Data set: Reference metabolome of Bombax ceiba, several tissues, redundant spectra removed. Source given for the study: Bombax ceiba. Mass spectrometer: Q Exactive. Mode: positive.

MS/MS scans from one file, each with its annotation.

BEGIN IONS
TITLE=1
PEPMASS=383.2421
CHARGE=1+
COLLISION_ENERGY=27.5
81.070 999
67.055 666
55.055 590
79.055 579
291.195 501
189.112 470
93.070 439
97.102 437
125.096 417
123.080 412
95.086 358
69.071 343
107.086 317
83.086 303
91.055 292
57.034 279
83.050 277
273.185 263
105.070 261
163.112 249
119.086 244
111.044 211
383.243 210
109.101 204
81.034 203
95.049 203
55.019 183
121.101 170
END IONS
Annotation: Composition C21H35O6+; not identified further.
Peak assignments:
- 55.019: C3H3O+
- 55.055: C4H7+
- 57.034: C3H5O+
- 67.055: C5H7+
- 69.071: C5H9+
- 79.055: C6H7+
- 81.034: C5H5O+
- 81.070: C6H9+
- 83.050: C5H7O+
- 83.086: C6H11+
- 91.055: C7H7+
- 93.070: C7H9+
- 95.049: C6H7O+
- 95.086: C7H11+
- 97.102: C7H13+
- 105.070: C8H9+
- 107.086: C8H11+
- 109.101: C8H13+
- 111.044: C6H7O2+
- 119.086: C9H11+
- 121.101: C9H13+
- 123.080: C8H11O+
- 125.096: C8H13O+
- 163.112: C11H15O+
- 189.112: C9H17O4+
- 273.185: C18H25O2+
- 291.195: C18H27O3+
- 383.243: C21H35O6+ precursor

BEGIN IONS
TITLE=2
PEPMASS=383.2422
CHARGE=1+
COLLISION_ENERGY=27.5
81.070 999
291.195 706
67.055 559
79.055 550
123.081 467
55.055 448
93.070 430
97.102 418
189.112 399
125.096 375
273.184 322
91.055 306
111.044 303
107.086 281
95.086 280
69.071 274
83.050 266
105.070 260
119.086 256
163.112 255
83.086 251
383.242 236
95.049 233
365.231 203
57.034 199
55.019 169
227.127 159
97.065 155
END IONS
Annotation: Composition C21H35O6+; not identified further.
Peak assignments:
- 55.019: C3H3O+
- 55.055: C4H7+
- 57.034: C3H5O+
- 67.055: C5H7+
- 69.071: C5H9+
- 79.055: C6H7+
- 81.070: C6H9+
- 83.050: C5H7O+
- 83.086: C6H11+
- 91.055: C7H7+
- 93.070: C7H9+
- 95.049: C6H7O+
- 95.086: C7H11+
- 97.065: C6H9O+
- 97.102: C7H13+
- 105.070: C8H9+
- 107.086: C8H11+
- 111.044: C6H7O2+
- 119.086: C9H11+
- 123.081: C8H11O+
- 125.096: C8H13O+
- 163.112: C11H15O+
- 189.112: C9H17O4+
- 227.127: C12H19O4+
- 273.184: C18H25O2+
- 291.195: C18H27O3+
- 383.242: C21H35O6+ precursor

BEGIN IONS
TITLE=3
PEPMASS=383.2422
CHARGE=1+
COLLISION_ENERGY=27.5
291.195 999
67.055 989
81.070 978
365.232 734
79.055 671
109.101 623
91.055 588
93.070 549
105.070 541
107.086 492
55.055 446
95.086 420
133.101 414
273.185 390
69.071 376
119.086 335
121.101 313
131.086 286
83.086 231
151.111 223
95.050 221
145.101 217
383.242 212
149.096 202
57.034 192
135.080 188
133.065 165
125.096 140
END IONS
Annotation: Composition C21H35O6+; not identified further.
Peak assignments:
- 55.055: C4H7+
- 57.034: C3H5O+
- 67.055: C5H7+
- 69.071: C5H9+
- 79.055: C6H7+
- 81.070: C6H9+
- 83.086: C6H11+
- 91.055: C7H7+
- 93.070: C7H9+
- 95.050: C6H7O+
- 95.086: C7H11+
- 105.070: C8H9+
- 107.086: C8H11+
- 109.101: C8H13+
- 119.086: C9H11+
- 121.101: C9H13+
- 125.096: C8H13O+
- 131.086: C10H11+
- 133.065: C9H9O+
- 133.101: C10H13+
- 135.080: C9H11O+
- 145.101: C11H13+
- 149.096: C10H13O+
- 151.111: C10H15O+
- 273.185: C18H25O2+
- 291.195: C18H27O3+
- 365.232: C21H33O5+
- 383.242: C21H35O6+ precursor

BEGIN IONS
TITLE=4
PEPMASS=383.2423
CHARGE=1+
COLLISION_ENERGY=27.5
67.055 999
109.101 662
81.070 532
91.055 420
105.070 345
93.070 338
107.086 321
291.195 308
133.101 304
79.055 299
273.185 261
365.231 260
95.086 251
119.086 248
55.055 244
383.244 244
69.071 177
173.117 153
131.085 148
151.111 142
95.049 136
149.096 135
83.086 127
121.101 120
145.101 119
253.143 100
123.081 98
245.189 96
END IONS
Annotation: Composition C21H35O6+; not identified further.
Peak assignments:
- 55.055: C4H7+
- 67.055: C5H7+
- 69.071: C5H9+
- 79.055: C6H7+
- 81.070: C6H9+
- 83.086: C6H11+
- 91.055: C7H7+
- 93.070: C7H9+
- 95.049: C6H7O+
- 95.086: C7H11+
- 105.070: C8H9+
- 107.086: C8H11+
- 109.101: C8H13+
- 119.086: C9H11+
- 121.101: C9H13+
- 123.081: C8H11O+
- 131.085: C10H11+
- 133.101: C10H13+
- 145.101: C11H13+
- 149.096: C10H13O+
- 151.111: C10H15O+
- 173.117: C9H17O3+
- 253.143: C14H21O4+
- 273.185: C18H25O2+
- 291.195: C18H27O3+
- 383.244: C21H35O6+ precursor

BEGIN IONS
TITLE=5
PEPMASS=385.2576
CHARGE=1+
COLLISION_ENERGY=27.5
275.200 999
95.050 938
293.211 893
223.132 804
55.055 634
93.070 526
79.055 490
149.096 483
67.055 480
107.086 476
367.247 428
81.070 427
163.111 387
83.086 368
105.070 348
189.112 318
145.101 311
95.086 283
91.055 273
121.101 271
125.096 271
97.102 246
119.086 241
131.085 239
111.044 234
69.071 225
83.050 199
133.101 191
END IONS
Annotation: Composition C21H37O6+; not identified further.
Peak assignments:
- 55.055: C4H7+
- 67.055: C5H7+
- 69.071: C5H9+
- 79.055: C6H7+
- 81.070: C6H9+
- 83.050: C5H7O+
- 83.086: C6H11+
- 91.055: C7H7+
- 93.070: C7H9+
- 95.050: C6H7O+
- 95.086: C7H11+
- 97.102: C7H13+
- 105.070: C8H9+
- 107.086: C8H11+
- 111.044: C6H7O2+
- 119.086: C9H11+
- 121.101: C9H13+
- 125.096: C8H13O+
- 131.085: C10H11+
- 133.101: C10H13+
- 145.101: C11H13+
- 149.096: C10H13O+
- 163.111: C11H15O+
- 189.112: C9H17O4+
- 223.132: C13H19O3+
- 275.200: C18H27O2+

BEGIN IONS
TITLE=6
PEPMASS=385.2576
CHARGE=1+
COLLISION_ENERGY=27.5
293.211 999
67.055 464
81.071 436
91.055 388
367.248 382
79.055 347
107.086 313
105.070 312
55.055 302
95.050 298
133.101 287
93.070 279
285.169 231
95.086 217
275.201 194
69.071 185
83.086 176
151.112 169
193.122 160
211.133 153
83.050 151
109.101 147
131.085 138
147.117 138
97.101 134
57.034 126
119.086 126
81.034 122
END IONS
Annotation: Composition C21H37O6+; not identified further.
Peak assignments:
- 55.055: C4H7+
- 57.034: C3H5O+
- 67.055: C5H7+
- 69.071: C5H9+
- 79.055: C6H7+
- 81.034: C5H5O+
- 81.071: C6H9+
- 83.050: C5H7O+
- 83.086: C6H11+
- 91.055: C7H7+
- 93.070: C7H9+
- 95.050: C6H7O+
- 95.086: C7H11+
- 97.101: C7H13+
- 105.070: C8H9+
- 107.086: C8H11+
- 109.101: C8H13+
- 119.086: C9H11+
- 131.085: C10H11+
- 133.101: C10H13+
- 147.117: C11H15+
- 151.112: C10H15O+
- 193.122: C12H17O2+
- 211.133: C12H19O3+
- 275.201: C18H27O2+
- 285.169: C15H25O5+
- 293.211: C18H29O3+
- 367.248: C21H35O5+

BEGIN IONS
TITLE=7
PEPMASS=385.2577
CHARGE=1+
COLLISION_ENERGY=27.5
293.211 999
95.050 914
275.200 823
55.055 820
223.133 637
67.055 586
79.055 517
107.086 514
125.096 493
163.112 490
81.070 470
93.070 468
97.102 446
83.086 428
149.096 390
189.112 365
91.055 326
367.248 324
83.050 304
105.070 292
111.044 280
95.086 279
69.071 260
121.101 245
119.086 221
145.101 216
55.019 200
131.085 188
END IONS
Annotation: Composition C21H37O6+; not identified further.
Peak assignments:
- 55.019: C3H3O+
- 55.055: C4H7+
- 67.055: C5H7+
- 69.071: C5H9+
- 79.055: C6H7+
- 81.070: C6H9+
- 83.050: C5H7O+
- 83.086: C6H11+
- 91.055: C7H7+
- 93.070: C7H9+
- 95.050: C6H7O+
- 95.086: C7H11+
- 97.102: C7H13+
- 105.070: C8H9+
- 107.086: C8H11+
- 111.044: C6H7O2+
- 119.086: C9H11+
- 121.101: C9H13+
- 125.096: C8H13O+
- 131.085: C10H11+
- 145.101: C11H13+
- 149.096: C10H13O+
- 163.112: C11H15O+
- 189.112: C9H17O4+
- 223.133: C13H19O3+
- 275.200: C18H27O2+
- 293.211: C18H29O3+
- 367.248: C21H35O5+

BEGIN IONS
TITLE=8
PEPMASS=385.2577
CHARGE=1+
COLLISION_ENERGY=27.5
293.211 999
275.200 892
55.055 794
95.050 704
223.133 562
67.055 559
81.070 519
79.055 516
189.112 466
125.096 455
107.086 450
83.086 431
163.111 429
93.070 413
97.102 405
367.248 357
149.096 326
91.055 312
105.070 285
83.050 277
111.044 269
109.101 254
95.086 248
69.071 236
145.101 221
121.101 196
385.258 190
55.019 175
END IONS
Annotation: Composition C21H37O6+; not identified further.
Peak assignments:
- 55.019: C3H3O+
- 55.055: C4H7+
- 67.055: C5H7+
- 69.071: C5H9+
- 79.055: C6H7+
- 81.070: C6H9+
- 83.050: C5H7O+
- 83.086: C6H11+
- 91.055: C7H7+
- 93.070: C7H9+
- 95.050: C6H7O+
- 95.086: C7H11+
- 97.102: C7H13+
- 105.070: C8H9+
- 107.086: C8H11+
- 109.101: C8H13+
- 111.044: C6H7O2+
- 121.101: C9H13+
- 125.096: C8H13O+
- 145.101: C11H13+
- 149.096: C10H13O+
- 163.111: C11H15O+
- 189.112: C9H17O4+
- 223.133: C13H19O3+
- 275.200: C18H27O2+
- 293.211: C18H29O3+
- 367.248: C21H35O5+
- 385.258: C21H37O6+ precursor

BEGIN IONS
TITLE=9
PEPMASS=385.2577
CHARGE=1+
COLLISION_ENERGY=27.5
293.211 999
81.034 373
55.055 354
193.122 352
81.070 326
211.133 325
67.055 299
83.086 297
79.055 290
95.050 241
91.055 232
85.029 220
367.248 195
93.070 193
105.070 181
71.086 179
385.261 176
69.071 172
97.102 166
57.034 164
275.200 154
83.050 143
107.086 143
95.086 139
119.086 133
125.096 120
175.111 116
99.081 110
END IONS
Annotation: Composition C21H37O6+; not identified further.
Peak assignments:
- 55.055: C4H7+
- 57.034: C3H5O+
- 67.055: C5H7+
- 69.071: C5H9+
- 71.086: C5H11+
- 79.055: C6H7+
- 81.034: C5H5O+
- 81.070: C6H9+
- 83.050: C5H7O+
- 83.086: C6H11+
- 85.029: C4H5O2+
- 91.055: C7H7+
- 93.070: C7H9+
- 95.050: C6H7O+
- 95.086: C7H11+
- 97.102: C7H13+
- 99.081: C6H11O+
- 105.070: C8H9+
- 107.086: C8H11+
- 119.086: C9H11+
- 125.096: C8H13O+
- 175.111: C12H15O+
- 193.122: C12H17O2+
- 211.133: C12H19O3+
- 275.200: C18H27O2+
- 293.211: C18H29O3+
- 367.248: C21H35O5+
- 385.261: C21H37O6+ precursor

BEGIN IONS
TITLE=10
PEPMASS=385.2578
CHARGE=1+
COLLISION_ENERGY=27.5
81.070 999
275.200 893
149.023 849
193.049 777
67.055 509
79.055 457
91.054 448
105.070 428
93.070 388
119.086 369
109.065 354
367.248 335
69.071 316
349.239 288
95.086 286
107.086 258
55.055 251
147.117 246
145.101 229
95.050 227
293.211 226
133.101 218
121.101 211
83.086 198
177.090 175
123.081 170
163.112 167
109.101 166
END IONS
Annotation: Composition C21H37O6+; not identified further.
Peak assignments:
- 55.055: C4H7+
- 67.055: C5H7+
- 69.071: C5H9+
- 79.055: C6H7+
- 81.070: C6H9+
- 83.086: C6H11+
- 91.054: C7H7+
- 93.070: C7H9+
- 95.050: C6H7O+
- 95.086: C7H11+
- 105.070: C8H9+
- 107.086: C8H11+
- 109.065: C7H9O+
- 109.101: C8H13+
- 119.086: C9H11+
- 121.101: C9H13+
- 123.081: C8H11O+
- 133.101: C10H13+
- 145.101: C11H13+
- 147.117: C11H15+
- 149.023: C8H5O3+
- 163.112: C11H15O+
- 177.090: C11H13O2+
- 193.049: C10H9O4+
- 275.200: C18H27O2+
- 293.211: C18H29O3+
- 349.239: C21H33O4+
- 367.248: C21H35O5+

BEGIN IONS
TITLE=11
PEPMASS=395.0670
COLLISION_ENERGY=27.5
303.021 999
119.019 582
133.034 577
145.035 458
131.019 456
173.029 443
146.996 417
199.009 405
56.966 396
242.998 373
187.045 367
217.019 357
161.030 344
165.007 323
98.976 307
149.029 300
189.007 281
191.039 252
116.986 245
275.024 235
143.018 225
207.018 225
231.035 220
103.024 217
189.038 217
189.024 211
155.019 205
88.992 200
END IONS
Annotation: Unassigned.

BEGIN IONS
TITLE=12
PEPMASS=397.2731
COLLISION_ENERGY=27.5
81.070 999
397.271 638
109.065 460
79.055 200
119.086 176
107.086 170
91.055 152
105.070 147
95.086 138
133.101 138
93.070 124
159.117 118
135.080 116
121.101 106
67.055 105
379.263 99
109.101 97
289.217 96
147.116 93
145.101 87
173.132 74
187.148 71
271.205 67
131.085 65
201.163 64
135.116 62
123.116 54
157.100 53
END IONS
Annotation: Unassigned.

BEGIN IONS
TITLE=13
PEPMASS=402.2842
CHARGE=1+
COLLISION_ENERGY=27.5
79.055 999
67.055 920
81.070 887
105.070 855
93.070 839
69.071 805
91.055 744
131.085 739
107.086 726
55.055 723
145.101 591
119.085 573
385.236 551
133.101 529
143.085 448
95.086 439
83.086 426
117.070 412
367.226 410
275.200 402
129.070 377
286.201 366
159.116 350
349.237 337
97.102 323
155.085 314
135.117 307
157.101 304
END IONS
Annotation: Composition C21H40NO6+; not identified further.
Peak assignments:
- 55.055: C4H7+
- 67.055: C5H7+
- 69.071: C5H9+
- 79.055: C6H7+
- 81.070: C6H9+
- 83.086: C6H11+
- 91.055: C7H7+
- 93.070: C7H9+
- 95.086: C7H11+
- 97.102: C7H13+
- 105.070: C8H9+
- 107.086: C8H11+
- 117.070: C9H9+
- 119.085: C9H11+
- 129.070: C10H9+
- 131.085: C10H11+
- 133.101: C10H13+
- 135.117: C10H15+
- 143.085: C11H11+
- 145.101: C11H13+
- 155.085: C12H11+
- 157.101: C12H13+
- 159.116: C12H15+
- 286.201: C15H28NO4+
- 349.237: C21H33O4+

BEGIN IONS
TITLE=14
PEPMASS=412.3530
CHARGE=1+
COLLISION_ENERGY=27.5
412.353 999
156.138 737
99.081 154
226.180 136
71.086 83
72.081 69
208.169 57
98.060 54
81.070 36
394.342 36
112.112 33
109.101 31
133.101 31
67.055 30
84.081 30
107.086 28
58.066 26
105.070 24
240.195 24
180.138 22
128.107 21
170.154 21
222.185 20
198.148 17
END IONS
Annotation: Composition C23H46N3O3+; not identified further.
Peak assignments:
- 67.055: C5H7+
- 71.086: C5H11+
- 72.081: C4H10N+
- 81.070: C6H9+
- 84.081: C5H10N+
- 98.060: C5H8NO+
- 99.081: C6H11O+
- 109.101: C8H13+
- 112.112: C7H14N+
- 133.101: C10H13+
- 156.138: C9H18NO+
- 208.169: C13H22NO+
- 226.180: C13H24NO2+
- 412.353: C23H46N3O3+ precursor

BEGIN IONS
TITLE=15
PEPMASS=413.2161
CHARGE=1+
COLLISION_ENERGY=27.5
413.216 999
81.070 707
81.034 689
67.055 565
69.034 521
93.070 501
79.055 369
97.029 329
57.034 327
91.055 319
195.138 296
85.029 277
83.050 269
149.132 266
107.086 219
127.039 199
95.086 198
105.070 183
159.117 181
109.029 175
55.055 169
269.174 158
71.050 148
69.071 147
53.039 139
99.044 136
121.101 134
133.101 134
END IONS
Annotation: Composition C21H33O8+; not identified further.
Peak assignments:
- 53.039: C4H5+
- 55.055: C4H7+
- 57.034: C3H5O+
- 67.055: C5H7+
- 69.034: C4H5O+
- 69.071: C5H9+
- 71.050: C4H7O+
- 79.055: C6H7+
- 81.034: C5H5O+
- 81.070: C6H9+
- 83.050: C5H7O+
- 85.029: C4H5O2+
- 91.055: C7H7+
- 93.070: C7H9+
- 95.086: C7H11+
- 97.029: C5H5O2+
- 99.044: C5H7O2+
- 105.070: C8H9+
- 107.086: C8H11+
- 109.029: C6H5O2+
- 121.101: C9H13+
- 127.039: C6H7O3+
- 133.101: C10H13+
- 149.132: C11H17+
- 159.117: C12H15+
- 195.138: C12H19O2+
- 413.216: C21H33O8+ precursor

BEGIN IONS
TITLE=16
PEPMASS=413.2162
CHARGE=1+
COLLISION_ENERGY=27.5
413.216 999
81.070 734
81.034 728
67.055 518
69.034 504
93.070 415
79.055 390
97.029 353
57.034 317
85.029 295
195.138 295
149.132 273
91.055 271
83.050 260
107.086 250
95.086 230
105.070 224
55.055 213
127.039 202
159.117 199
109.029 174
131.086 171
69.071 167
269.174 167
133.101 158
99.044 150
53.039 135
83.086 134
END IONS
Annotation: Composition C21H33O8+; not identified further.
Peak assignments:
- 53.039: C4H5+
- 55.055: C4H7+
- 57.034: C3H5O+
- 67.055: C5H7+
- 69.034: C4H5O+
- 69.071: C5H9+
- 79.055: C6H7+
- 81.034: C5H5O+
- 81.070: C6H9+
- 83.050: C5H7O+
- 83.086: C6H11+
- 85.029: C4H5O2+
- 91.055: C7H7+
- 93.070: C7H9+
- 95.086: C7H11+
- 97.029: C5H5O2+
- 99.044: C5H7O2+
- 105.070: C8H9+
- 107.086: C8H11+
- 109.029: C6H5O2+
- 127.039: C6H7O3+
- 131.086: C10H11+
- 133.101: C10H13+
- 149.132: C11H17+
- 159.117: C12H15+
- 195.138: C12H19O2+
- 269.174: C15H25O4+
- 413.216: C21H33O8+ precursor

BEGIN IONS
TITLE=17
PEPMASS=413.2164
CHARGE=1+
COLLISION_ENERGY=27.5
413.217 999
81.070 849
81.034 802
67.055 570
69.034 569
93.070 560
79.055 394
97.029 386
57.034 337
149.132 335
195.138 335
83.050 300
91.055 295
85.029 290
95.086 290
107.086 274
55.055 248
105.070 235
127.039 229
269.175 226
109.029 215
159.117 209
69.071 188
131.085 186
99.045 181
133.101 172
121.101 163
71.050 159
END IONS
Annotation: Composition C21H33O8+; not identified further.
Peak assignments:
- 55.055: C4H7+
- 57.034: C3H5O+
- 67.055: C5H7+
- 69.034: C4H5O+
- 69.071: C5H9+
- 71.050: C4H7O+
- 79.055: C6H7+
- 81.034: C5H5O+
- 81.070: C6H9+
- 83.050: C5H7O+
- 85.029: C4H5O2+
- 91.055: C7H7+
- 93.070: C7H9+
- 95.086: C7H11+
- 97.029: C5H5O2+
- 99.045: C5H7O2+
- 105.070: C8H9+
- 107.086: C8H11+
- 109.029: C6H5O2+
- 121.101: C9H13+
- 127.039: C6H7O3+
- 131.085: C10H11+
- 133.101: C10H13+
- 149.132: C11H17+
- 159.117: C12H15+
- 195.138: C12H19O2+
- 269.175: C15H25O4+
- 413.217: C21H33O8+ precursor

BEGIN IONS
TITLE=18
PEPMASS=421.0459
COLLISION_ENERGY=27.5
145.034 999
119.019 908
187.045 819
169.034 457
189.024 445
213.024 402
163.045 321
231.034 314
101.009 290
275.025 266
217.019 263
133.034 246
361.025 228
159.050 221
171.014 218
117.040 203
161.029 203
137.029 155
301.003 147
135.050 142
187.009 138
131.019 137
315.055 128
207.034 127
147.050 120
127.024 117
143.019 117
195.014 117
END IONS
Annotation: No annotation.

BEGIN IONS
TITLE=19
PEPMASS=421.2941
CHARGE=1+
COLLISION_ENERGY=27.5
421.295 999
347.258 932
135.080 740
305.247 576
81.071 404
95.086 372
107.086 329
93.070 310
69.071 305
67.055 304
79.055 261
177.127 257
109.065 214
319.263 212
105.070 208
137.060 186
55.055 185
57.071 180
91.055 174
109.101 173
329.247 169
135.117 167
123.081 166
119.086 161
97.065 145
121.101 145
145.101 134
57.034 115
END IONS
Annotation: Composition C25H41O5+; not identified further.
Peak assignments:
- 55.055: C4H7+
- 57.034: C3H5O+
- 57.071: C4H9+
- 67.055: C5H7+
- 69.071: C5H9+
- 79.055: C6H7+
- 81.071: C6H9+
- 91.055: C7H7+
- 93.070: C7H9+
- 95.086: C7H11+
- 97.065: C6H9O+
- 105.070: C8H9+
- 107.086: C8H11+
- 109.065: C7H9O+
- 109.101: C8H13+
- 119.086: C9H11+
- 121.101: C9H13+
- 123.081: C8H11O+
- 135.080: C9H11O+
- 135.117: C10H15+
- 137.060: C8H9O2+
- 145.101: C11H13+
- 177.127: C12H17O+
- 319.263: C21H35O2+
- 347.258: C22H35O3+
- 421.295: C25H41O5+ precursor

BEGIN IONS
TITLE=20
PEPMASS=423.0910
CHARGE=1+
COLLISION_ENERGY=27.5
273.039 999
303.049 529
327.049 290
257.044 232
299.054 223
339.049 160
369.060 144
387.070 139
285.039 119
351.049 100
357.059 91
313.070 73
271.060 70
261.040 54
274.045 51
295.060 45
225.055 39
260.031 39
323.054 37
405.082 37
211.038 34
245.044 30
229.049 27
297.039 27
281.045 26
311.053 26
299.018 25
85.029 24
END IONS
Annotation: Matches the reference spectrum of Mangiferin. Formula C19H18O11, ion [M+H]+, structure O=c1c2cc(O)c(O)cc2oc2cc(O)c(C3OC(CO)C(O)C(O)C3O)c(O)c12. Could also be 2-C-beta-Glucofuranosylmangiferin (O=c1c2cc(O)c(O)cc2oc2cc(O)c(C3OC(C(O)CO)C(O)C3O)c(O)c12).
Peak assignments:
- 85.029: C4H5O2+
- 211.038: C13H7O3+
- 225.055: C14H9O3+
- 229.049: C13H9O4+
- 257.044: C14H9O5+
- 261.040: C13H9O6+
- 271.060: C15H11O5+
- 273.039: C14H9O6+
- 281.045: C16H9O5+
- 285.039: C15H9O6+
- 295.060: C17H11O5+
- 297.039: C16H9O6+
- 303.049: C15H11O7+
- 313.070: C17H13O6+
- 327.049: C17H11O7+
- 339.049: C18H11O7+
- 369.060: C19H13O8+
- 405.082: C19H17O10+

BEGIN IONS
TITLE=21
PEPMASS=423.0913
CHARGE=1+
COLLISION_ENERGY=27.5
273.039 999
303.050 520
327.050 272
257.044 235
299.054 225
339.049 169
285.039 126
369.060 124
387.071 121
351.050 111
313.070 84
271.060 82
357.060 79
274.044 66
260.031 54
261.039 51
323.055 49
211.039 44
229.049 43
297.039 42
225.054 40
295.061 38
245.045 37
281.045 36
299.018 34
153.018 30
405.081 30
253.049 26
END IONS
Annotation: [M+H]+, C19H18O11, O=c1c2cc(O)c(O)cc2oc2cc(O)c(C3OC(CO)C(O)C(O)C3O)c(O)c12, Mangiferin [level 2] Ambiguous: 2-C-beta-Glucofuranosylmangiferin (O=c1c2cc(O)c(O)cc2oc2cc(O)c(C3OC(C(O)CO)C(O)C3O)c(O)c12) fits too.
Peak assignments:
- 153.018: C7H5O4+
- 211.039: C13H7O3+
- 225.054: C14H9O3+
- 229.049: C13H9O4+
- 245.045: C13H9O5+
- 253.049: C15H9O4+
- 257.044: C14H9O5+
- 261.039: C13H9O6+
- 271.060: C15H11O5+
- 273.039: C14H9O6+
- 281.045: C16H9O5+
- 285.039: C15H9O6+
- 295.061: C17H11O5+
- 303.050: C15H11O7+
- 323.055: C18H11O6+
- 327.050: C17H11O7+
- 339.049: C18H11O7+
- 351.050: C19H11O7+
- 357.060: C18H13O8+
- 387.071: C19H15O9+

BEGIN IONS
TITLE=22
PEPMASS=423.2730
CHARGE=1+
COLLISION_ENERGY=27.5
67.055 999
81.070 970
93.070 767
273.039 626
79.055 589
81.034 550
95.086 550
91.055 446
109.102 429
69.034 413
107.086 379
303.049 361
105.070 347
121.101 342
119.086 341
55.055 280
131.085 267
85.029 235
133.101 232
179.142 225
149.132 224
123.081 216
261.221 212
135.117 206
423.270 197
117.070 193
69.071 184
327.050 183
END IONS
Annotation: Composition C24H39O6+; not identified further.
Peak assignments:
- 55.055: C4H7+
- 67.055: C5H7+
- 69.034: C4H5O+
- 69.071: C5H9+
- 79.055: C6H7+
- 81.034: C5H5O+
- 81.070: C6H9+
- 85.029: C4H5O2+
- 91.055: C7H7+
- 93.070: C7H9+
- 95.086: C7H11+
- 105.070: C8H9+
- 107.086: C8H11+
- 109.102: C8H13+
- 117.070: C9H9+
- 119.086: C9H11+
- 121.101: C9H13+
- 123.081: C8H11O+
- 131.085: C10H11+
- 133.101: C10H13+
- 135.117: C10H15+
- 149.132: C11H17+
- 179.142: C12H19O+
- 261.221: C18H29O+
- 423.270: C24H39O6+ precursor
